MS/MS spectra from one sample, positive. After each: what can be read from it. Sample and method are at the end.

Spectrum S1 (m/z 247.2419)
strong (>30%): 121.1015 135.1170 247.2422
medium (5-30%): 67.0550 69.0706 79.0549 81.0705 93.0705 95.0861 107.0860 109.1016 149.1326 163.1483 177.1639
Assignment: The ion is C18H31+. CE 30.
Peak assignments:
- 67.0550 = C5H7+ loss of C13H24
- 69.0706 = C5H9+ loss of C13H22
- 79.0549 = C6H7+ loss of C12H24
- 81.0705 = C6H9+ loss of C12H22
- 93.0705 = C7H9+ loss of C11H22
- 95.0861 = C7H11+ loss of C11H20
- 107.0860 = C8H11+ loss of C10H20
- 109.1016 = C8H13+ loss of C10H18
- 121.1015 = C9H13+ loss of C9H18
- 135.1170 = C10H15+ loss of C8H16
- 149.1326 = C11H17+ loss of C7H14
- 163.1483 = C12H19+ loss of C6H12
- 177.1639 = C13H21+ loss of C5H10
- 247.2422 = precursor

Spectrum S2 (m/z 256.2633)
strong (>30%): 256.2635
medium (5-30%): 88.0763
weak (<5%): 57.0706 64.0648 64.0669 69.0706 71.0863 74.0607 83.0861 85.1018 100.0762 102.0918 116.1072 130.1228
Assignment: The ion is C16H34NO+. Likely class: Fatty Acyls. Possibly formed in the source. CE 30.
Peak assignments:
- 57.0706 = C4H9+ loss of C12H25NO
- 69.0706 = C5H9+ loss of C11H25NO
- 71.0863 = C5H11+ loss of C11H23NO
- 74.0607 = C3H8NO+ loss of C13H26
- 83.0861 = C6H11+ loss of C10H23NO
- 85.1018 = C6H13+ loss of C10H21NO
- 88.0763 = C4H10NO+ loss of C12H24
- 100.0762 = C5H10NO+ loss of C11H24
- 102.0918 = C5H12NO+ loss of C11H22
- 116.1072 = C6H14NO+ loss of C10H20
- 130.1228 = C7H16NO+ loss of C9H18
- 256.2635 = precursor

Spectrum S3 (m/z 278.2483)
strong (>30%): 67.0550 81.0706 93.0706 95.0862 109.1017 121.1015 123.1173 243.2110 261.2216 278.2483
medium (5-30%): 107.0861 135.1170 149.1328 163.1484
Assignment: The ion is C18H32NO+. CE 30.
Peak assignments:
- 67.0550 = C5H7+
- 81.0706 = C6H9+ loss of C12H23NO
- 93.0706 = C7H9+ loss of C11H23NO
- 95.0862 = C7H11+ loss of C11H21NO
- 107.0861 = C8H11+ loss of C10H21NO
- 109.1017 = C8H13+ loss of C10H19NO
- 121.1015 = C9H13+ loss of C9H19NO
- 123.1173 = C9H15+ loss of C9H17NO
- 135.1170 = C10H15+ loss of C8H17NO
- 149.1328 = C11H17+ loss of C7H15NO
- 163.1484 = C12H19+ loss of C6H13NO
- 243.2110 = C18H27+ loss of H2O + NH3
- 261.2216 = C18H29O+ loss of NH3
- 278.2483 = precursor

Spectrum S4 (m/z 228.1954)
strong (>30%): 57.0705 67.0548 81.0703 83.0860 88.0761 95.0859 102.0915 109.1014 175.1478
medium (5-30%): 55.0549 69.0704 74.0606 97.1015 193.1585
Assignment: The ion is C13H26NO2+. CE 30.
Peak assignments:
- 55.0549 = C4H7+ loss of C9H19NO2
- 57.0705 = C4H9+ loss of C9H17NO2
- 67.0548 = C5H7+ loss of C8H19NO2
- 69.0704 = C5H9+ loss of C8H17NO2
- 74.0606 = C3H8NO+ loss of C10H18O
- 81.0703 = C6H9+ loss of C7H17NO2
- 83.0860 = C6H11+ loss of C7H15NO2
- 88.0761 = C4H10NO+ loss of C9H16O
- 95.0859 = C7H11+ loss of C6H15NO2
- 97.1015 = C7H13+ loss of C6H13NO2
- 102.0915 = C5H12NO+ loss of C8H14O
- 109.1014 = C8H13+ loss of C5H13NO2
- 193.1585 = C13H21O+ loss of H2O + NH3

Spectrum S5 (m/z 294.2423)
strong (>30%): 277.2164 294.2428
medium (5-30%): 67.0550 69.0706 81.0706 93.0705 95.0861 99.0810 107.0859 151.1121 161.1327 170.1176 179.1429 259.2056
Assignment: The ion is C18H32NO2+. CE 30.
Peak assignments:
- 67.0550 = C5H7+
- 69.0706 = C5H9+
- 81.0706 = C6H9+
- 93.0705 = C7H9+
- 95.0861 = C7H11+ loss of C11H21NO2
- 99.0810 = C6H11O+ loss of C12H21NO
- 107.0859 = C8H11+ loss of C10H21NO2
- 151.1121 = C10H15O+ loss of C8H17NO
- 161.1327 = C12H17+ loss of C6H15NO2
- 170.1176 = C9H16NO2+ loss of C9H16
- 179.1429 = C12H19O+ loss of C6H13NO
- 277.2164 = C18H29O2+ loss of NH3
- 294.2428 = precursor

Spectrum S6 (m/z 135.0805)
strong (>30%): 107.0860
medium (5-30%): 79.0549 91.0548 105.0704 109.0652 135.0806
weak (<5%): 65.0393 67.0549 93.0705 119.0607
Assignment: The ion is C9H11O+. CE 30.
Peak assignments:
- 79.0549 = C6H7+ loss of C3H4O
- 91.0548 = C7H7+ loss of C2H4O
- 105.0704 = C8H9+ loss of CH2O
- 107.0860 = C8H11+ loss of CO
- 109.0652 = C7H9O+ loss of C2H2
- 135.0806 = precursor

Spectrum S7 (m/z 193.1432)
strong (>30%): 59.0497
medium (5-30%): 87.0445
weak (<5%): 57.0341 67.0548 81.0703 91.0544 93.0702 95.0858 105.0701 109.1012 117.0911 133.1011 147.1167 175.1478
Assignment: Ion C9H21O4+, likely [M+H]+ of C9H20O4; structure open. CE 30.
Candidates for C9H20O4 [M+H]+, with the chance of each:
- 20% 2-[2-(2-hydroxypropoxy)propoxy]propan-1-ol, CC(O)COC(C)COC(C)CO
- 13% 3-[3-(3-hydroxypropoxy)propoxy]propan-1-ol, OCCCOCCCOCCCO
- 5% 1-[2-(2-hydroxypropoxy)propoxy]propan-2-ol, CC(O)COCC(C)OCC(C)O
- 62% none of these
Peak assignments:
- 57.0341 = C3H5O+ loss of C6H16O3
- 59.0497 = C3H7O+ loss of C6H14O3
- 87.0445 = C4H7O2+ loss of C5H14O2

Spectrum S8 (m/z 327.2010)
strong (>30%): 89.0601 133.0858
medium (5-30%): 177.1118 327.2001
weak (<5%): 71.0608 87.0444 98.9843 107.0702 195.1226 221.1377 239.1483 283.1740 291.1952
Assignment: [M+H]+ of C14H30O8: heptaethylene glycol, OCCOCCOCCOCCOCCOCCOCCO. CE 30.
Candidates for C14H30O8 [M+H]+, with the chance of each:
- 98% heptaethylene glycol, OCCOCCOCCOCCOCCOCCOCCO
- 2% none of these
Peak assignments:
- 89.0601 = C4H9O2+ from *CCOCCO
- 133.0858 = C6H13O3+ from *CCOCCOCCO
- 327.2001 = precursor

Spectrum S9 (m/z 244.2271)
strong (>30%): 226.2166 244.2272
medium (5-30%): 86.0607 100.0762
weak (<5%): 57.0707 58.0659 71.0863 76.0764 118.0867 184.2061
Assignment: Ion C14H30NO2+, likely [M+H]+ of C14H29NO2; structure open. CE 30.
Peak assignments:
- 86.0607 = C4H8NO+ loss of C10H22O
- 100.0762 = C5H10NO+ loss of C9H20O
- 226.2166 = C14H28NO+ loss of H2O
- 244.2272 = precursor

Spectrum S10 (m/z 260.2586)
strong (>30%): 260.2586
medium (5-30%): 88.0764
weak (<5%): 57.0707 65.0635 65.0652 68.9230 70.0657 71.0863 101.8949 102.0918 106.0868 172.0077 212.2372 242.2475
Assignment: The ion is C15H34NO2+. CE 30.
Peak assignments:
- 57.0707 = C4H9+
- 71.0863 = C5H11+ loss of C10H23NO2
- 212.2372 = C14H30N+ loss of CH4O2
- 260.2586 = precursor

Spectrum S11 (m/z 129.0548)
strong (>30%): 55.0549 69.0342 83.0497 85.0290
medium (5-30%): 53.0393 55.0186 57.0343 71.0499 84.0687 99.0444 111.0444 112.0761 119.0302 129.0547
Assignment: The ion is C6H9O3+. CE 30.
Peak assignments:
- 53.0393 = C4H5+ loss of C2H4O3
- 55.0186 = C3H3O+ loss of C3H6O2
- 55.0549 = C4H7+ loss of C2H2O3
- 57.0343 = C3H5O+ loss of C3H4O2
- 69.0342 = C4H5O+ loss of C2H4O2
- 71.0499 = C4H7O+ loss of C2H2O2
- 83.0497 = C5H7O+ loss of CH2O2
- 85.0290 = C4H5O2+ loss of C2H4O
- 99.0444 = C5H7O2+ loss of CH2O
- 111.0444 = C6H7O2+ loss of H2O
- 129.0547 = precursor

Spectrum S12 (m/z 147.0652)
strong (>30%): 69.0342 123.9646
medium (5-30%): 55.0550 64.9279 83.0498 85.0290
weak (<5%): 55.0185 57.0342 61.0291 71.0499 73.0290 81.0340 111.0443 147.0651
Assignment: The ion is C6H11O4+. CE 30.
Peak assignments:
- 55.0550 = C4H7+ loss of C2H4O4
- 57.0342 = C3H5O+ loss of C3H6O3
- 61.0291 = C2H5O2+ loss of C4H6O2
- 69.0342 = C4H5O+ loss of C2H6O3
- 71.0499 = C4H7O+ loss of C2H4O3
- 83.0498 = C5H7O+ loss of CH2O2 + H2O
- 85.0290 = C4H5O2+ loss of C2H6O2
- 147.0651 = precursor
